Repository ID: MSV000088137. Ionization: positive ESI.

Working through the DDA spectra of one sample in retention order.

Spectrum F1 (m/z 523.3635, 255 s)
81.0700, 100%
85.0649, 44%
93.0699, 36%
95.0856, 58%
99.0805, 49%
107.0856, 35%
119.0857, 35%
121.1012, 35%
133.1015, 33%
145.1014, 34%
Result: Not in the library, but it fragments like 2alpha,3beta,12alpha,21,24(R),25-Hexahydroxylanost-8-ene (CC(C)(O)C(O)CCC(CO)C1CCC2(C)C3=C(CC(O)C12C)C1(C)CC(O)C(O)C(C)(C)C1CC3) offset by +13.9793 = +O -H2. That gives C30H50O7 ([M+H]+). The link is tentative.
Peak formulas, by exact mass: 81.0700 C6H9+; 85.0649 C5H9O+; 93.0699 C7H9+; 95.0856 C7H11+; 107.0856 C8H11+; 119.0857 C9H11+; 121.1012 C9H13+; 133.1015 C10H13+; 145.1014 C11H13+

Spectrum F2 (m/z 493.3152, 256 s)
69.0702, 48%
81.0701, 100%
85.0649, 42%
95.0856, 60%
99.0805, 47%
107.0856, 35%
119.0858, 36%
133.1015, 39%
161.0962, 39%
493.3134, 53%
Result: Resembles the [M+H]+ spectrum of Ponasterone A (CC(C)CCC(O)C(C)(O)C1CCC2(O)C3=CC(=O)C4CC(O)C(O)CC4(C)C3CCC12C, m/z 465.3211); the precursor differs by +CO. So [M+H]+ of C28H44O7. Treat the relationship as a lead only.
Peak formulas, by exact mass: 69.0702 C5H9+; 81.0701 C6H9+; 85.0649 C5H9O+; 95.0856 C7H11+; 99.0805 C6H11O+; 107.0856 C8H11+; 119.0858 C9H11+; 133.1015 C10H13+; 161.0962 C11H13O+; 493.3134 precursor

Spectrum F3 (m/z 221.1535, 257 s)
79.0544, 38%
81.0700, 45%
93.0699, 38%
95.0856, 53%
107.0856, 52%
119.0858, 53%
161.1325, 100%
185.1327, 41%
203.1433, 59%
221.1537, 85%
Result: Composition C14H21O2+; not identified further. (p = 1.00).
Peak formulas, by exact mass: 79.0544 C6H7+; 81.0700 C6H9+; 93.0699 C7H9+; 95.0856 C7H11+; 107.0856 C8H11+; 119.0858 C9H11+; 161.1325 C12H17+ (C2H4O2 lost); 185.1327 C14H17+ (2 H2O lost); 203.1433 C14H19O+ (H2O lost); 221.1537 precursor

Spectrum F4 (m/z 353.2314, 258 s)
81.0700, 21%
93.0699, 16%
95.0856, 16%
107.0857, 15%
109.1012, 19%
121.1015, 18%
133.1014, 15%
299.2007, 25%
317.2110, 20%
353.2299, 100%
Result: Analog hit: a known compound | CC1CCC2(CO)C(C(=O)O)=CCCC2C1(C)CCC(CO)CCO | [M+H-H2O]+ | delta +15.9949 | +O. Ion formula C20H33O5+. Treat the relationship as a lead only.
Peak formulas, by exact mass: 81.0700 C6H9+; 93.0699 C7H9+; 95.0856 C7H11+; 107.0857 C8H11+; 109.1012 C8H13+; 121.1015 C9H13+; 133.1014 C10H13+; 299.2007 C20H27O2+ (3 H2O lost); 317.2110 C20H29O3+ (2 H2O lost); 353.2299 precursor

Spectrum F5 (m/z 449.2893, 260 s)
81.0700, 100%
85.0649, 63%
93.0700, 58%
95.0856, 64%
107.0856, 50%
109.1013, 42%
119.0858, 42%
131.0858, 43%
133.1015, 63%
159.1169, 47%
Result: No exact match. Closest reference: 5-[5-(acetyloxymethyl)-1,2,4a-trimethyl-7-oxo-3,4,8,8a-tetrahydro-2H-naphthalen-1-yl]-3-methylpentanoic acid, CC(=O)OCC1=CC(=O)CC2C1(C)CCC(C)C2(C)CCC(C)CC(=O)O ([M+H]+ 379.2479), shifted by +70.0419 (+C4H6O). Ion C26H41O6+, neutral C26H40O6. The link is tentative.
Peak formulas, by exact mass: 81.0700 C6H9+; 85.0649 C5H9O+; 93.0700 C7H9+; 95.0856 C7H11+; 107.0856 C8H11+; 109.1013 C8H13+; 119.0858 C9H11+; 131.0858 C10H11+; 133.1015 C10H13+; 159.1169 C12H15+

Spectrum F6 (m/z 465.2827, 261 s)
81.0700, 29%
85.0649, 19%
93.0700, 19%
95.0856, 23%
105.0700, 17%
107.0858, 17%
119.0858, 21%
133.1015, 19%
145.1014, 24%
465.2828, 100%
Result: Formula C26H40O7 ([M+H]+), rings plus double bonds: 7. No structure assigned.
Peak formulas, by exact mass: 81.0700 C6H9+; 85.0649 C5H9O+; 93.0700 C7H9+; 95.0856 C7H11+; 105.0700 C8H9+; 107.0858 C8H11+; 119.0858 C9H11+; 133.1015 C10H13+; 145.1014 C11H13+; 465.2828 precursor

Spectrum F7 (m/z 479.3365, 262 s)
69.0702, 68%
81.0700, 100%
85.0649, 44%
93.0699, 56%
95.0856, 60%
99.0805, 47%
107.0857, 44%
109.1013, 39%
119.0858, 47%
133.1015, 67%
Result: Level 3: related to the [M+H]+ ion of Ergosta-7,24(28)-dien-6-one, 2,3,14,20,22-pentahydroxy-, (2beta,3beta,5beta,22R)-, C=C(CC(O)C(C)(O)C1CCC2(O)C3=CC(=O)C4CC(O)C(O)CC4(C)C3CCC12C)C(C)C, with +H2 (+2.0157 Da). Ion C28H47O6+, neutral C28H46O6. The link is tentative.
Peak formulas, by exact mass: 69.0702 C5H9+; 81.0700 C6H9+; 93.0699 C7H9+; 95.0856 C7H11+; 99.0805 C6H11O+; 107.0857 C8H11+; 109.1013 C8H13+; 119.0858 C9H11+; 133.1015 C10H13+

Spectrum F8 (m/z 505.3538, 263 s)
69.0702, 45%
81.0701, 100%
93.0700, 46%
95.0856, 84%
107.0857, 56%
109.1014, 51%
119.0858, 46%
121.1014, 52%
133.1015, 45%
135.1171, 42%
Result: Composition C30H49O6+; not identified further. (p = 1.00).
Peak formulas, by exact mass: 69.0702 C5H9+; 81.0701 C6H9+; 93.0700 C7H9+; 95.0856 C7H11+; 107.0857 C8H11+; 109.1014 C8H13+; 119.0858 C9H11+; 121.1014 C9H13+; 133.1015 C10H13+; 135.1171 C10H15+

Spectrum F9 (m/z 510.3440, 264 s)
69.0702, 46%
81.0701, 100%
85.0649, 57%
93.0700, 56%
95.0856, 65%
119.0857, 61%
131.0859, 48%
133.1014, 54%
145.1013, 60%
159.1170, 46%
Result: Likely formula C28H44O7 ([M+NH4]+, ion C28H48NO7+). (p = 0.95).
Peak formulas, by exact mass: 69.0702 C5H9+; 81.0701 C6H9+; 85.0649 C5H9O+; 93.0700 C7H9+; 95.0856 C7H11+; 119.0857 C9H11+; 131.0859 C10H11+; 133.1014 C10H13+; 145.1013 C11H13+; 159.1170 C12H15+

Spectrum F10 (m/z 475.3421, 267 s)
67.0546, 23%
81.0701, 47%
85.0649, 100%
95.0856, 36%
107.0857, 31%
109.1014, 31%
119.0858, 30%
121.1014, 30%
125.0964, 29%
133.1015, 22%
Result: Ion formula probably C29H47O5+. (p = 0.76).
Peak formulas, by exact mass: 67.0546 C5H7+; 81.0701 C6H9+; 85.0649 C5H9O+; 95.0856 C7H11+; 107.0857 C8H11+; 109.1014 C8H13+; 119.0858 C9H11+; 121.1014 C9H13+; 125.0964 C8H13O+; 133.1015 C10H13+

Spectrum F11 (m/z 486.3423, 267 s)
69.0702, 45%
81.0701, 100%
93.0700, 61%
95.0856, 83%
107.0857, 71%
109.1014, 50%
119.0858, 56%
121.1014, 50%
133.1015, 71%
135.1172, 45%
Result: Level 3: related to the [M+NH4]+ ion of a known compound, CC(CCOC(=O)CCC(=O)O)CCC1(C)C(C)CCC2(C)C1CC(O)C(O)C2(C)O, with +C2H2 (+26.0157 Da). So [M+NH4]+ of C26H44O7. The link is tentative.
Peak formulas, by exact mass: 69.0702 C5H9+; 81.0701 C6H9+; 93.0700 C7H9+; 95.0856 C7H11+; 107.0857 C8H11+; 109.1014 C8H13+; 119.0858 C9H11+; 121.1014 C9H13+; 133.1015 C10H13+; 135.1172 C10H15+

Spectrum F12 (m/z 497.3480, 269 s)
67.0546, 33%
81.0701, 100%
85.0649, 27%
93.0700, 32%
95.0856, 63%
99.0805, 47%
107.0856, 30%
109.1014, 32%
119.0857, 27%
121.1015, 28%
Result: Ion formula probably C28H49O7+. Another ion of the same compound would help confirm this. (p = 0.63).
Peak formulas, by exact mass: 67.0546 C5H7+; 81.0701 C6H9+; 85.0649 C5H9O+; 93.0700 C7H9+; 95.0856 C7H11+; 99.0805 C6H11O+; 107.0856 C8H11+; 109.1014 C8H13+; 119.0857 C9H11+; 121.1015 C9H13+

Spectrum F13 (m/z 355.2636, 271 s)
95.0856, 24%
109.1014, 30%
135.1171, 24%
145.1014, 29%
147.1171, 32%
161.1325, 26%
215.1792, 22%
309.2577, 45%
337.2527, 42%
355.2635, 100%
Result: Composition C24H35O2+; not identified further. Class: Steroids and steroid derivatives. (p = 1.00).
Peak formulas, by exact mass: 95.0856 C7H11+; 109.1014 C8H13+; 135.1171 C10H15+; 145.1014 C11H13+; 147.1171 C11H15+; 161.1325 C12H17+; 215.1792 C16H23+; 309.2577 C23H33+ (CH2O2 lost); 337.2527 C24H33O+ (H2O lost); 355.2635 precursor

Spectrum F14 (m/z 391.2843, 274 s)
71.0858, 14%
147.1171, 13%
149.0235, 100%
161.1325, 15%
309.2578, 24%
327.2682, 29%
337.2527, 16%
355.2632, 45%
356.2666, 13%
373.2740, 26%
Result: Composition C24H39O4+; not identified further. (p = 1.00).
Peak formulas, by exact mass: 71.0858 C5H11+; 147.1171 C11H15+; 149.0235 C8H5O3+; 161.1325 C12H17+; 309.2578 C23H33+ (CH6O4 lost); 327.2682 C23H35O+ (CH2O2 + H2O lost); 337.2527 C24H33O+ (3 H2O lost); 355.2632 C24H35O2+ (2 H2O lost); 373.2740 C24H37O3+ (H2O lost)

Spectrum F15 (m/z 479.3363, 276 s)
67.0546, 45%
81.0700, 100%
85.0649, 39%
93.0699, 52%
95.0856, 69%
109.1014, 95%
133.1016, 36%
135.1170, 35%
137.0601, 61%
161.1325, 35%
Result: Likely formula C28H46O6 ([M+H]+, ion C28H47O6+). (p = 0.82).
Peak formulas, by exact mass: 67.0546 C5H7+; 81.0700 C6H9+; 85.0649 C5H9O+; 93.0699 C7H9+; 95.0856 C7H11+; 109.1014 C8H13+; 133.1016 C10H13+; 135.1170 C10H15+; 137.0601 C8H9O2+; 161.1325 C12H17+

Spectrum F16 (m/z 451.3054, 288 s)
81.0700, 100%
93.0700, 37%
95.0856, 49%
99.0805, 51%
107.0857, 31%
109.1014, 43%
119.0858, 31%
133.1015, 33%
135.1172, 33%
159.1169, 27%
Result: Composition C26H43O6+; not identified further. (p = 0.95).
Peak formulas, by exact mass: 81.0700 C6H9+; 93.0700 C7H9+; 95.0856 C7H11+; 99.0805 C6H11O+; 107.0857 C8H11+; 109.1014 C8H13+; 119.0858 C9H11+; 133.1015 C10H13+; 135.1172 C10H15+; 159.1169 C12H15+

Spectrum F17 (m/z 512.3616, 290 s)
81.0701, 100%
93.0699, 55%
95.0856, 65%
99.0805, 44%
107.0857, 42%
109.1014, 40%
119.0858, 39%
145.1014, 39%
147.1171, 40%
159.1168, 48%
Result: Likely formula C28H46O7 ([M+NH4]+, ion C28H50NO7+). (p = 0.92).
Chance of each structure for C28H46O7 [M+NH4]+: 0.11 Pladienolide A, CCC(O)C(C)C1OC1CC(C)C=CC=C(C)C1OC(=O)CC(O)CCC(C)(O)C(O)C=CC1C; 0.11 CCC(O)C(C)C1OC1CC(C)C=CC=CC1OC(=O)C(C)C(O)CCC(C)(O)C(O)C=CC1C; 0.05 CC=CCCC(O)C1CCC(C(O)CCCCCC(=O)CCCCC2CC(CC(C)=O)C(=O)O2)O1; 0.73 none of these
Peak formulas, by exact mass: 81.0701 C6H9+; 93.0699 C7H9+; 95.0856 C7H11+; 99.0805 C6H11O+; 107.0857 C8H11+; 109.1014 C8H13+; 119.0858 C9H11+; 145.1014 C11H13+; 147.1171 C11H15+; 159.1168 C12H15+

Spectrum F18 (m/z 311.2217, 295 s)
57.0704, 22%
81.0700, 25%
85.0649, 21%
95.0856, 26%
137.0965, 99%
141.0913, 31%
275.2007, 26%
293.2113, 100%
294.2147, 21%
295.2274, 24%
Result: Composition C18H31O4+; not identified further. (p = 1.00).
Peak formulas, by exact mass: 57.0704 C4H9+; 81.0700 C6H9+; 85.0649 C5H9O+; 95.0856 C7H11+; 137.0965 C9H13O+; 141.0913 C8H13O2+; 275.2007 C18H27O2+ (2 H2O lost); 293.2113 C18H29O3+ (H2O lost)

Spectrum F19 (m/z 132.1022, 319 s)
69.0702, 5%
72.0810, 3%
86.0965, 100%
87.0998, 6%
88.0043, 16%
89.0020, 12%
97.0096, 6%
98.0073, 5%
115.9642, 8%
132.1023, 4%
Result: Likely formula C6H13NO2 ([M+H]+, ion C6H14NO2+). (p = 0.99).
Chance of each structure for C6H13NO2 [M+H]+: 0.13 Leucine, CC(C)CC(N)C(=O)O; 0.06 Isoleucine, CCC(C)C(N)C(=O)O; 0.04 Norleucine, CCCCC(N)C(=O)O; 0.77 none of these
Peak formulas, by exact mass: 69.0702 C5H9+ (CH5NO2 lost); 86.0965 C5H12N+ (CH2O2 lost); 132.1023 precursor

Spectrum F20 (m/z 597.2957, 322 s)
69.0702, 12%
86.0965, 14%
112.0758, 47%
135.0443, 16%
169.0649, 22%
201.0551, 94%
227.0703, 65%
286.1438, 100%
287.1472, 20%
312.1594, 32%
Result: Composition C36H41N2O6+; not identified further. (p = 0.98).
Peak formulas, by exact mass: 69.0702 C5H9+; 86.0965 C5H12N+; 112.0758 C6H10NO+; 135.0443 C8H7O2+; 169.0649 C12H9O+; 201.0551 C12H9O3+; 227.0703 C14H11O3+; 286.1438 C17H20NO3+; 312.1594 C19H22NO3+

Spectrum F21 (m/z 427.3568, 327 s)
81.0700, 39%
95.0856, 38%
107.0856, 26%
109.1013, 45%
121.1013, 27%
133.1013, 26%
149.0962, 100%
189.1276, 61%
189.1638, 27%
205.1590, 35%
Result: Composition C29H47O2+; not identified further. (p = 0.99).
Chance of each structure for C29H46O2 [M+H]+: 0.26 Cholesta-3,5-dien-3-ol acetate, CC(=O)OC1=CC2=CCC3C(CCC4(C)C(C(C)CCCC(C)C)CCC34)C2(C)CC1; 0.74 none of these
Peak formulas, by exact mass: 81.0700 C6H9+; 95.0856 C7H11+; 107.0856 C8H11+; 109.1013 C8H13+; 121.1013 C9H13+; 133.1013 C10H13+; 149.0962 C10H13O+; 189.1276 C13H17O+; 189.1638 C14H21+; 205.1590 C14H21O+

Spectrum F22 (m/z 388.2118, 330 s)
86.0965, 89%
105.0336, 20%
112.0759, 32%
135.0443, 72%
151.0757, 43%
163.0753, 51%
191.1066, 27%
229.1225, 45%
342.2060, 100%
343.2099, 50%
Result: Composition C22H30NO5+; not identified further. (p = 1.00).
Peak formulas, by exact mass: 86.0965 C5H12N+; 105.0336 C7H5O+; 112.0759 C6H10NO+; 135.0443 C8H7O2+; 151.0757 C9H11O2+; 163.0753 C10H11O2+; 191.1066 C12H15O2+; 229.1225 C15H17O2+; 342.2060 C21H28NO3+ (CH2O2 lost)

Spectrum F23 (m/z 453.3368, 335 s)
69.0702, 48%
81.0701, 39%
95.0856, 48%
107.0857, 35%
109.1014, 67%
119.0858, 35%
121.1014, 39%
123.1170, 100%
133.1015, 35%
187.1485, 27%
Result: Composition C30H45O3+; not identified further. (p = 1.00).
Peak formulas, by exact mass: 69.0702 C5H9+; 81.0701 C6H9+; 95.0856 C7H11+; 107.0857 C8H11+; 109.1014 C8H13+; 119.0858 C9H11+; 121.1014 C9H13+; 123.1170 C9H15+; 133.1015 C10H13+; 187.1485 C14H19+

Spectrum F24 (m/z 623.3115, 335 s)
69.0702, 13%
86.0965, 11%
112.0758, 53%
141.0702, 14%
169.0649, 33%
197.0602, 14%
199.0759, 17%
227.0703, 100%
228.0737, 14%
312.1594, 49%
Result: Composition C38H43N2O6+; not identified further. Class: Benzodioxoles. (p = 0.99).
Chance of each structure for C19H21NO3 [2M+H]+: 0.30 Piperettine, O=C(C=CC=CC=Cc1ccc2c(c1)OCO2)N1CCCCC1; 0.70 none of these
Peak formulas, by exact mass: 69.0702 C5H9+; 86.0965 C5H12N+; 112.0758 C6H10NO+; 141.0702 C11H9+; 169.0649 C12H9O+; 197.0602 C13H9O2+; 199.0759 C13H11O2+; 227.0703 C14H11O3+; 312.1594 C19H22NO3+

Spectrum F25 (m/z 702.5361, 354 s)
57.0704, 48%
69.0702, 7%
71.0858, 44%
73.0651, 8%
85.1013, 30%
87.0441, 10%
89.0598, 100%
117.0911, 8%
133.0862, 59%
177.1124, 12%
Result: Likely formula C35H72O12 ([M+NH4]+, ion C35H76NO12+). (p = 0.96).
Chance of each structure for C35H72O12 [M+NH4]+: 0.30 CCCCCCCCCCCCCOCCOCCOCCOCCOCCOCCOCCOCCOCCOCCOCCO; 0.08 CC(C)CCCCCCCCCCOCCOCCOCCOCCOCCOCCOCCOCCOCCOCCOCCO; 0.62 none of these
Peak formulas, by exact mass: 57.0704 C4H9+; 69.0702 C5H9+; 71.0858 C5H11+; 73.0651 C4H9O+; 85.1013 C6H13+; 87.0441 C4H7O2+; 89.0598 C4H9O2+; 117.0911 C6H13O2+; 133.0862 C6H13O3+; 177.1124 C8H17O4+

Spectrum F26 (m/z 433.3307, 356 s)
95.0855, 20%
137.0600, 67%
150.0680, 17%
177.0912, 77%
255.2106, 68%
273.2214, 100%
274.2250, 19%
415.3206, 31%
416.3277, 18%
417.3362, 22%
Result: Composition C27H45O4+; not identified further. (p = 1.00).
Peak formulas, by exact mass: 95.0855 C7H11+; 137.0600 C8H9O2+; 150.0680 C9H10O2+•; 177.0912 C11H13O2+; 255.2106 C19H27+; 273.2214 C19H29O+; 415.3206 C27H43O3+ (H2O lost); 416.3277 C27H44O3+•

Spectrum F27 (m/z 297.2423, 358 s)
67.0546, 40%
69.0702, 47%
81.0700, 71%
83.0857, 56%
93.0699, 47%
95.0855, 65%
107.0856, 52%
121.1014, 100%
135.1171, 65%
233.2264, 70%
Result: Composition C18H33O3+; not identified further. (p = 1.00).
Peak formulas, by exact mass: 67.0546 C5H7+; 69.0702 C5H9+; 81.0700 C6H9+; 83.0857 C6H11+; 93.0699 C7H9+; 95.0855 C7H11+; 107.0856 C8H11+; 121.1014 C9H13+; 135.1171 C10H15+; 233.2264 C17H29+ (CH2O2 + H2O lost)

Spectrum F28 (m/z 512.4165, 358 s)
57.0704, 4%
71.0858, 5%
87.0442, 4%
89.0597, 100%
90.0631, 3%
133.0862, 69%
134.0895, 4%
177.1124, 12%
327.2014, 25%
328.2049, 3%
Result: Likely formula C26H54O8 ([M+NH4]+, ion C26H58NO8+). (p = 0.95).
Chance of each structure for C26H54O8 [M+NH4]+: 0.30 Dodecylheptaglycol, CCCCCCCCCCCCOCCOCCOCCOCCOCCOCCOCCO; 0.05 CCCCCCCCCCC(C)OCCOCCOCCOCCOCCOCCOCCO (in silico); 0.65 none of these
Peak formulas, by exact mass: 71.0858 C5H11+; 87.0442 C4H7O2+; 89.0597 C4H9O2+; 133.0862 C6H13O3+; 177.1124 C8H17O4+; 327.2014 C14H31O8+

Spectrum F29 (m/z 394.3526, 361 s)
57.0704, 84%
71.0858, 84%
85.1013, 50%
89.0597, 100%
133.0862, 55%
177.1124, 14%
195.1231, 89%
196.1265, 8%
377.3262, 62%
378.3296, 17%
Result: Likely formula C21H44O5 ([M+NH4]+, ion C21H48NO5+). (p = 0.99).
Chance of each structure for C21H44O5 [M+NH4]+: 0.30 2-[2-[2-(2-tridecoxyethoxy)ethoxy]ethoxy]ethanol, CCCCCCCCCCCCCOCCOCCOCCOCCO; 0.05 2-[2-[2-[2-(11-methyldodecoxy)ethoxy]ethoxy]ethoxy]ethanol, CC(C)CCCCCCCCCCOCCOCCOCCOCCO; 0.65 none of these
Peak formulas, by exact mass: 57.0704 C4H9+; 71.0858 C5H11+; 85.1013 C6H13+; 195.1231 C8H19O5+; 377.3262 C21H45O5+ (NH3 lost)

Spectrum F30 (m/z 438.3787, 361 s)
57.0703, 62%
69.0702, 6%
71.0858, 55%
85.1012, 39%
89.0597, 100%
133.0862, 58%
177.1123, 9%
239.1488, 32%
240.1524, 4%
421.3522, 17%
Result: Likely formula C23H48O6 ([M+NH4]+, ion C23H52NO6+). (p = 0.99).
Chance of each structure for C23H48O6 [M+NH4]+: 0.30 2-[2-[2-[2-(2-tridecoxyethoxy)ethoxy]ethoxy]ethoxy]ethanol, CCCCCCCCCCCCCOCCOCCOCCOCCOCCO; 0.70 none of these
Peak formulas, by exact mass: 57.0703 C4H9+; 69.0702 C5H9+; 71.0858 C5H11+; 85.1012 C6H13+; 239.1488 C10H23O6+; 421.3522 C23H49O6+ (NH3 lost)

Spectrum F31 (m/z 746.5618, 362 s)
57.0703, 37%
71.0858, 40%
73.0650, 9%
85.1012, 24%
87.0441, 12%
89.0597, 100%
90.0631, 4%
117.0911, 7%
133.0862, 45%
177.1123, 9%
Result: Likely formula C37H76O13 ([M+NH4]+, ion C37H80NO13+). (p = 0.98).
Chance of each structure for C37H76O13 [M+NH4]+: 0.30 CCCCCCCCCCCCCOCCOCCOCCOCCOCCOCCOCCOCCOCCOCCOCCOCCO; 0.06 CC(C)CCCCCCCCCCOCCOCCOCCOCCOCCOCCOCCOCCOCCOCCOCCOCCO; 0.64 none of these
Peak formulas, by exact mass: 57.0703 C4H9+; 71.0858 C5H11+; 73.0650 C4H9O+; 85.1012 C6H13+; 87.0441 C4H7O2+; 89.0597 C4H9O2+; 117.0911 C6H13O2+; 133.0862 C6H13O3+; 177.1123 C8H17O4+

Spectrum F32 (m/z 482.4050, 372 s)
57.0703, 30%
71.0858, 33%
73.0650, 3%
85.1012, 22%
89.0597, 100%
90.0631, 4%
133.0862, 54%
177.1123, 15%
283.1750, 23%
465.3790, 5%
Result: Likely formula C25H52O7 ([M+NH4]+, ion C25H56NO7+). (p = 1.00).
Chance of each structure for C25H52O7 [M+NH4]+: 0.30 CCCCCCCCCCCCCOCCOCCOCCOCCOCCOCCO; 0.11 CC(C)CCCCCCCCCCOCCOCCOCCOCCOCCOCCO; 0.59 none of these
Peak formulas, by exact mass: 57.0703 C4H9+; 71.0858 C5H11+; 85.1012 C6H13+; 283.1750 C12H27O7+; 465.3790 C25H53O7+ (NH3 lost)

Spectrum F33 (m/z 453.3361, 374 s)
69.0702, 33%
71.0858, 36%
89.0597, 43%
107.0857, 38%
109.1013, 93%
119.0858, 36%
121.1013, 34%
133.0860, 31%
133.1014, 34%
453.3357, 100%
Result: Composition C30H45O3+; not identified further. (p = 1.00).
Peak formulas, by exact mass: 69.0702 C5H9+; 71.0858 C5H11+; 107.0857 C8H11+; 109.1013 C8H13+; 119.0858 C9H11+; 121.1013 C9H13+; 133.1014 C10H13+; 453.3357 precursor

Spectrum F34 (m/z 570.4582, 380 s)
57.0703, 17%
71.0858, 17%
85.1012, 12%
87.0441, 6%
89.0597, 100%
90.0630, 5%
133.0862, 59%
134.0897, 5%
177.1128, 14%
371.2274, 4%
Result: Likely formula C29H60O9 ([M+NH4]+, ion C29H64NO9+). (p = 0.93).
Chance of each structure for C29H60O9 [M+NH4]+: 0.26 CCCCCCCCCCCC(C)OCCOCCOCCOCCOCCOCCOCCOCCO; 0.14 CCCCCCCCCCCCCOCCOCCOCCOCCOCCOCCOCCOCCO; 0.04 CCCCCCCCCCC(CC)OCCOCCOCCOCCOCCOCCOCCOCCO (in silico); 0.03 CCCCCCC(CCCCCC)OCCOCCOCCOCCOCCOCCOCCOCCO (in silico); 0.53 none of these
Peak formulas, by exact mass: 57.0703 C4H9+; 71.0858 C5H11+; 85.1012 C6H13+; 87.0441 C4H7O2+; 89.0597 C4H9O2+; 133.0862 C6H13O3+; 177.1128 C8H17O4+; 371.2274 C16H35O9+

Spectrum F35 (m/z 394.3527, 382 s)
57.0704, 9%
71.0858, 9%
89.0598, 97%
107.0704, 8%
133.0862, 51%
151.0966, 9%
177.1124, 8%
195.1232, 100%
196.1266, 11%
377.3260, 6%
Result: Likely formula C21H44O5 ([M+NH4]+, ion C21H48NO5+). (p = 0.98).
Chance of each structure for C21H44O5 [M+NH4]+: 0.13 2-[2-[2-(2-tridecoxyethoxy)ethoxy]ethoxy]ethanol, CCCCCCCCCCCCCOCCOCCOCCOCCO; 0.06 2-[2-[2-(2-tridecan-7-yloxyethoxy)ethoxy]ethoxy]ethanol, CCCCCCC(CCCCCC)OCCOCCOCCOCCO; 0.04 CCCCCCCCCCCC(C)OCCOCCOCCOCCO (in silico); 0.77 none of these
Peak formulas, by exact mass: 57.0704 C4H9+; 71.0858 C5H11+; 107.0704 C4H11O3+; 151.0966 C6H15O4+; 195.1232 C8H19O5+; 377.3260 C21H45O5+ (NH3 lost)

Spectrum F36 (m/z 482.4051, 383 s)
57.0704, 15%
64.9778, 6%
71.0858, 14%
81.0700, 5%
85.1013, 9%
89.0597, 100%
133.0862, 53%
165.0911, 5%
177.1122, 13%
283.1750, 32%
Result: Likely formula C25H52O7 ([M+NH4]+, ion C25H56NO7+). Class: Organooxygen compounds. (p = 0.96).
Chance of each structure for C25H52O7 [M+NH4]+: 0.30 CCCCCCCCCCCCCOCCOCCOCCOCCOCCOCCO; 0.11 CC(C)CCCCCCCCCCOCCOCCOCCOCCOCCOCCO; 0.59 none of these
Peak formulas, by exact mass: 57.0704 C4H9+; 71.0858 C5H11+; 81.0700 C6H9+; 85.1013 C6H13+; 165.0911 C10H13O2+; 283.1750 C12H27O7+

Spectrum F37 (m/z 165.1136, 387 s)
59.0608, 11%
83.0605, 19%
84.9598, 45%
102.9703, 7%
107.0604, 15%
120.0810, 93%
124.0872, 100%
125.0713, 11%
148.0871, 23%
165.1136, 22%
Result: Composition C8H13N4+; not identified further. (p = 1.00).
Peak formulas, by exact mass: 59.0608 C2H7N2+; 83.0605 C4H7N2+ (C4H6N2 lost); 107.0604 C6H7N2+ (C2H6N2 lost); 124.0872 C6H10N3+ (C2H3N lost); 148.0871 C8H10N3+ (NH3 lost); 165.1136 precursor

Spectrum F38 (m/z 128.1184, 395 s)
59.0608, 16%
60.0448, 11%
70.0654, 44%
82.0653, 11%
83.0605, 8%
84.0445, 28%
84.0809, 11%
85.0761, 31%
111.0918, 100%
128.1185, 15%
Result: Likely formula C6H13N3 ([M+H]+, ion C6H14N3+). (p = 0.79).
Peak formulas, by exact mass: 59.0608 C2H7N2+ (C4H7N lost); 70.0654 C4H8N+ (C2H6N2 lost); 82.0653 C5H8N+ (CH6N2 lost); 83.0605 C4H7N2+ (C2H7N lost); 84.0809 C5H10N+ (CH4N2 lost); 85.0761 C4H9N2+ (C2H5N lost); 111.0918 C6H11N2+ (NH3 lost); 128.1185 precursor
